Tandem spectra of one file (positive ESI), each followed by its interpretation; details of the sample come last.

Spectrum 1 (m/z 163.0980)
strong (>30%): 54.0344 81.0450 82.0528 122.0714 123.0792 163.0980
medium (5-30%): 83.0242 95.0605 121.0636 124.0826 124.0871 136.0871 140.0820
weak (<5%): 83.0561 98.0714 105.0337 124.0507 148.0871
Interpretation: The ion is C8H11N4+. Observed at 7.7 min.

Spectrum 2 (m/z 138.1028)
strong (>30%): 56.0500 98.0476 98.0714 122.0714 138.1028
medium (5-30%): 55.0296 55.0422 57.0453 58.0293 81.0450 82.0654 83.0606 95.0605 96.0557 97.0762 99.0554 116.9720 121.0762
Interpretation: The ion is C7H12N3+. Observed at 7.7 min.

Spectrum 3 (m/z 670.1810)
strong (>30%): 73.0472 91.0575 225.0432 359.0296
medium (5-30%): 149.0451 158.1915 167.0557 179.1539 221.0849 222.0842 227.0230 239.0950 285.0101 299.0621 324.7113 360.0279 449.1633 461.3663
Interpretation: Unassigned. Observed at 7.7 min.

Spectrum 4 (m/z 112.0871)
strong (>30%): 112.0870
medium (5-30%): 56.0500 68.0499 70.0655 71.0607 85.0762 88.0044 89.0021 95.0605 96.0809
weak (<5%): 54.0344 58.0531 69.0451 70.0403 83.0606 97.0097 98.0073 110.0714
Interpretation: The ion is C5H10N3+. Observed at 7.7 min.

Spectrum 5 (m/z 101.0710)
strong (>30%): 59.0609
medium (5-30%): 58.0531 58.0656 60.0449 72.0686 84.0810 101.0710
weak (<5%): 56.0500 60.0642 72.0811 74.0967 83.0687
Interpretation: Ion C4H9N2O+, likely [M+H]+ of C4H8N2O; structure open. Observed at 7.7 min.

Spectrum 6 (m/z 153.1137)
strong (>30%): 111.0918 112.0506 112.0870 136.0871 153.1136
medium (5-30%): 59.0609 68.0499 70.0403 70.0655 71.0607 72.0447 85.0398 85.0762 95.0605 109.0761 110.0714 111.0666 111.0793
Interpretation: The ion is C7H13N4+. Observed at 7.7 min.

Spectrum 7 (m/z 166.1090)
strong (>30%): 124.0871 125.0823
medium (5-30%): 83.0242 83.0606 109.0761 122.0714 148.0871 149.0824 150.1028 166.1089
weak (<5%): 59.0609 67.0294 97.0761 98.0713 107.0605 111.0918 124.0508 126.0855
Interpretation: The ion is C7H12N5+. Observed at 7.7 min.

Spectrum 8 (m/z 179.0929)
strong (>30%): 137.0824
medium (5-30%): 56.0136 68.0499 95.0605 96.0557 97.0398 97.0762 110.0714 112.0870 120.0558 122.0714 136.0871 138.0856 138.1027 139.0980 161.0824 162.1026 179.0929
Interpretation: The ion is C8H11N4O+. Observed at 7.8 min.

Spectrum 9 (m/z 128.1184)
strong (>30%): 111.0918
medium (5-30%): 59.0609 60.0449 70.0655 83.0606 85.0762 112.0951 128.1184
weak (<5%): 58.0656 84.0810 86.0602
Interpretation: The ion is C6H14N3+. Observed at 7.8 min.
Structure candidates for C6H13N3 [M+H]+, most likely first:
  2-(2-methyl-4,5-dihydroimidazol-1-yl)ethanamine, CC1=NCCN1CCN 0.10
  not listed 0.90

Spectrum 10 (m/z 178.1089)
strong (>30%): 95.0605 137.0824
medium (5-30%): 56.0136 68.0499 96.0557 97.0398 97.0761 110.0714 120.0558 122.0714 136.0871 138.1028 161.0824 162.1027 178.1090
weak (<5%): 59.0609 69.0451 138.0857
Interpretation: The ion is C8H12N5+. Observed at 7.8 min.

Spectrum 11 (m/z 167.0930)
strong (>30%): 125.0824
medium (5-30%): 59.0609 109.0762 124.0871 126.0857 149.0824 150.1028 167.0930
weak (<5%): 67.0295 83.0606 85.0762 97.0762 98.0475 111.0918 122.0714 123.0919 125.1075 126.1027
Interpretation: The ion is C7H11N4O+. Observed at 7.8 min.

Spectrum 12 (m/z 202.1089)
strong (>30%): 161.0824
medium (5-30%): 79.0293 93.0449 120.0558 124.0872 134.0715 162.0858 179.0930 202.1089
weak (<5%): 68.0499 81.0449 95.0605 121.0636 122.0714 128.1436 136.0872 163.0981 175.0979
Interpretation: The ion is C10H12N5+. Observed at 7.8 min.

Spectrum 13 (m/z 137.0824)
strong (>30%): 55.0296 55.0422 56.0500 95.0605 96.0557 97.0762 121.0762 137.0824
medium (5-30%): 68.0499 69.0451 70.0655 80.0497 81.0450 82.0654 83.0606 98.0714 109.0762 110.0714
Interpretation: The ion is C6H9N4+. Observed at 7.8 min.

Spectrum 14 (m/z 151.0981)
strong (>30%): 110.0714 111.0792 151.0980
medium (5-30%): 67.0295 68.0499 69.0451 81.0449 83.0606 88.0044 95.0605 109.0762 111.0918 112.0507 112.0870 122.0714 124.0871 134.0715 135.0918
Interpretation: The ion is C7H11N4+. Observed at 7.8 min.

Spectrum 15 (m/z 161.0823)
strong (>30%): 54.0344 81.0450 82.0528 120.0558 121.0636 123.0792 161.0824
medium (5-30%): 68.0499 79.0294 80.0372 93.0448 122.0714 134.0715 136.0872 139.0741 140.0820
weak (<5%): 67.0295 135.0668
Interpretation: The ion is C8H9N4+. Observed at 7.8 min.

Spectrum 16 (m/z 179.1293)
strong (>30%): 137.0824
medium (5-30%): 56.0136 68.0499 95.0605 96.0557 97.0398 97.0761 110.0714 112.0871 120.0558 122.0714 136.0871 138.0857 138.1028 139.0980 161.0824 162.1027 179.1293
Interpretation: The ion is C9H15N4+. Observed at 7.9 min.

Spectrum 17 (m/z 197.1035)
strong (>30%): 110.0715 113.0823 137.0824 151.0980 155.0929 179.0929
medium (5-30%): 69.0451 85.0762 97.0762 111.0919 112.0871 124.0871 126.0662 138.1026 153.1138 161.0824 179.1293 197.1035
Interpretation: Ion C8H13N4O2+, likely [M+H]+ of C8H12N4O2; structure open. Observed at 7.9 min.

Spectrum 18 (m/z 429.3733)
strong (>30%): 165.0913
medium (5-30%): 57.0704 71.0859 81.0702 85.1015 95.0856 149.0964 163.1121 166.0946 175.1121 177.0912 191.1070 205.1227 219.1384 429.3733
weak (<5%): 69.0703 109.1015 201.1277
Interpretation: The ion is C29H49O2+. Observed at 7.9 min.

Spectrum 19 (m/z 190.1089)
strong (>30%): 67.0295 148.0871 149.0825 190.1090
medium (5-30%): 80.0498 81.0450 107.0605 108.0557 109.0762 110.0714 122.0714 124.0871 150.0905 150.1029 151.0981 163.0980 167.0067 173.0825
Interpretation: The ion is C9H12N5+. Observed at 7.9 min.

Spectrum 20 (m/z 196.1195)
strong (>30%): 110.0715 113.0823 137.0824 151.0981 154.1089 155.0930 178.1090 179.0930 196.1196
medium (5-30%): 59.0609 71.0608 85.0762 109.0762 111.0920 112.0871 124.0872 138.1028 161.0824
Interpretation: The ion is C8H14N5O+. Observed at 8.0 min.

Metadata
Species: Mus musculus
Instrument: Q Exactive
Material: serum
Method: C18 positive mode DDA Q Exactive
Dataset: Maternal Infant Mouse Antibiotics
Repository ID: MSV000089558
